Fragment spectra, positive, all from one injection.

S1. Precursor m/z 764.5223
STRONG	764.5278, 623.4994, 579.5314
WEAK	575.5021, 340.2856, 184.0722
PE 38:6, C43H74NO8P, [M+H]+; phosphatidylethanolamine by its class-specific fragments. Sum composition; the individual chains are not resolved. It comes off at 378 s.
Assigned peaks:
- 579.5314 C37H71O4+
- 764.5278 C43H75NO8P+ precursor

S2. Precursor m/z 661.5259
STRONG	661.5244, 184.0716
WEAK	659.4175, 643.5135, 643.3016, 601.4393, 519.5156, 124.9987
sphingomyelin; SM 31:1;O2; C36H73N2O6P; [M+H]+. It comes off at 277 s.

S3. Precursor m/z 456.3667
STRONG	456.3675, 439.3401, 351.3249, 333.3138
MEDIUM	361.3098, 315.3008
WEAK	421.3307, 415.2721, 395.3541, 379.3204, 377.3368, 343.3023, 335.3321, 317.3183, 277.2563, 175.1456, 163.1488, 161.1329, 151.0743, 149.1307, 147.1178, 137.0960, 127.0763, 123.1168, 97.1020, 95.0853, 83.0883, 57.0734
C26H50NO5+; most likely C26H46O5 as [M+NH4]+. No structure assigned. Likely class: Fatty Acyls. Confidence 0.99. It comes off at 240 s.
Assigned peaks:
- 317.3183 C23H41+
- 333.3138 C23H41O+
- 351.3249 C23H43O2+
- 361.3098 C24H41O2+ loss of C2H9NO3
- 379.3204 C24H43O3+ loss of C2H7NO2
- 421.3307 C26H45O4+ loss of H2O + NH3
- 439.3401 C26H47O5+ loss of NH3
- 456.3675 C26H50NO5+ precursor
Candidates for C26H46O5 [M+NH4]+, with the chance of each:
- 46% CCCCCCCCCCCCCCCCCC=C1CC(CO)(COC(C)=O)OC1=O
- 54% none of these

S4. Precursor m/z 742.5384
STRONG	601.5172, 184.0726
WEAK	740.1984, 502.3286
Ion formula C41H77NO8P+; adduct and structure open. Likely class: Glycerophospholipids. Confidence 0.98. It comes off at 392 s.
Assigned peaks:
- 184.0726 C5H15NO4P+
- 601.5172 C39H69O4+

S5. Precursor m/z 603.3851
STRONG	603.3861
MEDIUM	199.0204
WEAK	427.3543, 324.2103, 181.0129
Ion formula C33H56NaO8+; adduct and structure open. Confidence 0.92. It comes off at 228 s.
Assigned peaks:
- 181.0129 C8H5O5+
- 199.0204 C6H8NaO6+
- 427.3543 C27H48NaO2+
- 603.3861 C33H56NaO8+ precursor

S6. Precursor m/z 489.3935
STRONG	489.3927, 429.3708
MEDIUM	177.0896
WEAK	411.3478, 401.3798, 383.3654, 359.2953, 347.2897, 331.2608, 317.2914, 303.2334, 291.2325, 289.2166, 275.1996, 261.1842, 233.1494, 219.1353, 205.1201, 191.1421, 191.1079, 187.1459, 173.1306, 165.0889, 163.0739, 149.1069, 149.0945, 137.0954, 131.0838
Ion formula C31H53O4+; adduct and structure open. Confidence 0.98. It comes off at 343 s.
Assigned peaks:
- 137.0954 C9H13O+
- 177.0896 C11H13O2+
- 191.1421 C13H19O+
- 359.2953 C24H39O2+
- 383.3654 C28H47+
- 429.3708 C29H49O2+ loss of C2H4O2
- 489.3927 C31H53O4+ precursor

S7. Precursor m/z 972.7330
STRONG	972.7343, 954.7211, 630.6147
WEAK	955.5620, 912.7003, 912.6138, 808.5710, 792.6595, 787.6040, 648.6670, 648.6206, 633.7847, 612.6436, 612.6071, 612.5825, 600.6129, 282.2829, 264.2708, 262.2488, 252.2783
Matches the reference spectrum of Hex2Cer 42:2;O2: C54H101NO13, ion [M+H]+. It comes off at 460 s.
Assigned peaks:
- 612.6071 C42H78NO+
- 630.6147 C42H80NO2+
- 954.7211 C54H100NO12+ loss of H2O
- 972.7343 C54H102NO13+ precursor

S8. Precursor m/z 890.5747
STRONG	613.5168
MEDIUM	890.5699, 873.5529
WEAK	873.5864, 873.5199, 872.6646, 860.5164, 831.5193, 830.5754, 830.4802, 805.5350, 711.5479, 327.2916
Lipid: PI 37:4 (C46H81O13P, [M+NH4]+). It comes off at 332 s.
Assigned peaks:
- 613.5168 C40H69O4+
- 890.5699 C46H85NO13P+ precursor

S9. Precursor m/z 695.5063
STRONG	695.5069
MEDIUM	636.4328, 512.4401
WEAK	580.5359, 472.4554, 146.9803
C37H73N2NaO6P+; most likely C37H73N2O6P as [M+Na]+. No structure assigned. Likely class: Sphingolipids. Confidence 0.99. It comes off at 270 s.
Assigned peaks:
- 512.4401 C32H59NNaO2+
- 636.4328 C34H64NNaO6P+ loss of C3H9N
- 695.5069 C37H73N2NaO6P+ precursor

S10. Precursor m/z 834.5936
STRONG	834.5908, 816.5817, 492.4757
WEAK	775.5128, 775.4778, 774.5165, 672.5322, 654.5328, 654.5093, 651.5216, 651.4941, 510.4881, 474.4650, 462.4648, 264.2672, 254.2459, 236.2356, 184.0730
Tentative: Hex2Cer 32:1;O2 (C44H83NO13, [M+H]+). (dihexosylceramide). It comes off at 308 s.
Assigned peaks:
- 236.2356 C16H30N+
- 264.2672 C18H34N+
- 474.4650 C32H60NO+
- 816.5817 C44H82NO12+ loss of H2O
- 834.5908 C44H84NO13+ precursor

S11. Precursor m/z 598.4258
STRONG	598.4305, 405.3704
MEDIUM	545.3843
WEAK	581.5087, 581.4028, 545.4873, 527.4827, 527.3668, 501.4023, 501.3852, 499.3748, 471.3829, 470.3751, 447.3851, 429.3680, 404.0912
C33H60NO8+; most likely C33H56O8 as [M+NH4]+. No structure assigned. Confidence 0.95. It comes off at 224 s.
Assigned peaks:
- 405.3704 C27H49O2+
- 545.3843 C33H53O6+ loss of 2 H2O + NH3
- 581.4028 C33H57O8+ loss of NH3
- 598.4305 C33H60NO8+ precursor
Candidates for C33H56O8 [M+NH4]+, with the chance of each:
- 21% CCCCCCCCCCCCCCCCCCCCCc1cc(O)cc(OC2OC(C(=O)O)C(O)C(O)C2O)c1 (in silico)
- 79% none of these

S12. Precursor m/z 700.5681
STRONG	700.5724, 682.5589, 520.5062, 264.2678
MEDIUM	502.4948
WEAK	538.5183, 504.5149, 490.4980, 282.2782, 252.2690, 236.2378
HexCer 18:1;O2/16:0, C40H77NO8, [M+H]+; hexosylceramide by its class-specific fragments. It comes off at 369 s.
Assigned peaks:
- 252.2690 C17H34N+
- 264.2678 C18H34N+
- 502.4948 C34H64NO+
- 520.5062 C34H66NO2+
- 538.5183 C34H68NO3+
- 682.5589 C40H76NO7+ loss of H2O
- 700.5724 C40H78NO8+ precursor

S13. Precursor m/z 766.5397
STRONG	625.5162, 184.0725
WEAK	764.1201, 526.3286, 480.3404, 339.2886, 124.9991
Ion formula C43H77NO8P+; adduct and structure open. Likely class: Glycerophospholipids. Confidence 1.00. It comes off at 390 s.
Assigned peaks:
- 184.0725 C5H15NO4P+
- 339.2886 C21H39O3+
- 526.3286 C28H49NO6P+

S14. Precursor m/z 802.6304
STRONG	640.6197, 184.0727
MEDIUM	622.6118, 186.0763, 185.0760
PC 37:1, C45H88NO8P, [M+H]+; phosphatidylcholine by its class-specific fragments. It comes off at 457 s.
Assigned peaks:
- 184.0727 C5H15NO4P+
- 622.6118 C40H80NO3+
- 640.6197 C40H82NO4+

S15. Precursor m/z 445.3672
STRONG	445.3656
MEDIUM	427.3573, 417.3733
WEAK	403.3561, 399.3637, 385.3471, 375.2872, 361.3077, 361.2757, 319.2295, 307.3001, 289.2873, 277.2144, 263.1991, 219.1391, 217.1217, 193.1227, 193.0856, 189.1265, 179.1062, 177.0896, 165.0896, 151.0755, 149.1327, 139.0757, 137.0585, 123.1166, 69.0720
Ion formula C29H49O3+; adduct and structure open. Confidence 0.97. It comes off at 297 s.
Assigned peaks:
- 123.1166 C9H15+
- 137.0585 C8H9O2+
- 139.0757 C8H11O2+
- 149.1327 C11H17+
- 151.0755 C9H11O2+
- 179.1062 C11H15O2+
- 189.1265 C13H17O+
- 193.0856 C11H13O3+
- 193.1227 C12H17O2+
- 217.1217 C14H17O2+
- 263.1991 C17H27O2+
- 277.2144 C18H29O2+
- 289.2873 C21H37+
- 307.3001 C21H39O+
- 361.3077 C24H41O2+ loss of C5H8O
- 375.2872 C24H39O3+ loss of C5H10
- 385.3471 C27H45O+ loss of C2H4O2
- 403.3561 C27H47O2+ loss of C2H2O
- 417.3733 C28H49O2+ loss of CO
- 427.3573 C29H47O2+ loss of H2O
- 445.3656 C29H49O3+ precursor

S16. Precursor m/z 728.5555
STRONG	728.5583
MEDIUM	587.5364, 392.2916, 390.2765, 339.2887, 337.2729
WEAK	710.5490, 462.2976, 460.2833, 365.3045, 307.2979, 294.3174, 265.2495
C41H79NO7P+; most likely C41H78NO7P as [M+H]+. No structure assigned. Likely class: Glycerophospholipids. Confidence 0.99. It comes off at 435 s.
Assigned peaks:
- 337.2729 C21H37O3+
- 339.2887 C21H39O3+
- 460.2833 C23H43NO6P+
- 462.2976 C23H45NO6P+
- 587.5364 C39H71O3+
- 710.5490 C41H77NO6P+ loss of H2O
- 728.5583 C41H79NO7P+ precursor

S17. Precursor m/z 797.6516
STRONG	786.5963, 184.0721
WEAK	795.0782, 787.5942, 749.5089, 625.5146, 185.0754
Ion formula C46H90N2O6P+; adduct and structure open. Likely class: Sphingolipids. Confidence 0.97. It comes off at 418 s.
Assigned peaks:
- 184.0721 C5H15NO4P+

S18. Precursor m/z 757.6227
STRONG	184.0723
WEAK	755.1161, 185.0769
Lipid SM 38:2;O2 (C43H85N2O6P, [M+H]+); chains and positions are not fixed. Confidence 0.93. It comes off at 387 s.
Assigned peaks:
- 184.0723 C5H15NO4P+

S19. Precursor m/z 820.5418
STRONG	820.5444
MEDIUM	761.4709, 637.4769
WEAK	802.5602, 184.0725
C44H80NNaO9P+; most likely C44H80NO9P as [M+Na]+. No structure assigned. Confidence 0.91. It comes off at 261 s.
Assigned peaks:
- 761.4709 C41H71NaO9P+ loss of C3H9N
- 820.5444 C44H80NNaO9P+ precursor

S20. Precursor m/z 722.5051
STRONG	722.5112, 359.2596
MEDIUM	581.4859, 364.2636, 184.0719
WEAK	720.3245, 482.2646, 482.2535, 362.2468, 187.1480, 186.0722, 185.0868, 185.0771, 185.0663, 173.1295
Ion formula C41H73NO7P+; adduct and structure open. Likely class: Glycerophospholipids. Confidence 1.00. It comes off at 381 s.
Assigned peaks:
- 184.0719 C5H15NO4P+
- 187.1480 C14H19+
- 359.2596 C26H33N+•
- 362.2468 C25H32NO+
- 364.2636 C25H34NO+
- 482.2646 C25H41NO6P+
- 722.5112 C41H73NO7P+ precursor

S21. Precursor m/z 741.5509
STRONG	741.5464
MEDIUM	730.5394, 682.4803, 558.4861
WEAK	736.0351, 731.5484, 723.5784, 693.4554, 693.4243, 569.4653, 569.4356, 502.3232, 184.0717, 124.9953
C39H79N2NaO7P+; most likely C39H79N2O7P as [M+Na]+. No structure assigned. Likely class: Sphingolipids. Confidence 0.93. It comes off at 336 s.
Assigned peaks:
- 682.4803 C36H70NNaO7P+ loss of C3H9N
- 741.5464 C39H79N2NaO7P+ precursor

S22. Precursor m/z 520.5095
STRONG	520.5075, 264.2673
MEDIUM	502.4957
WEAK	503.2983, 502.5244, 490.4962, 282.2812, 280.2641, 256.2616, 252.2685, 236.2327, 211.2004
Ion formula C34H66NO2+; adduct and structure open. Confidence 1.00. It comes off at 351 s.
Assigned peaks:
- 252.2685 C17H34N+
- 264.2673 C18H34N+
- 502.4957 C34H64NO+ loss of H2O
- 520.5075 C34H66NO2+ precursor

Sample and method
Sample origin: Homo sapiens
Sample metadata: material: plasma
Project: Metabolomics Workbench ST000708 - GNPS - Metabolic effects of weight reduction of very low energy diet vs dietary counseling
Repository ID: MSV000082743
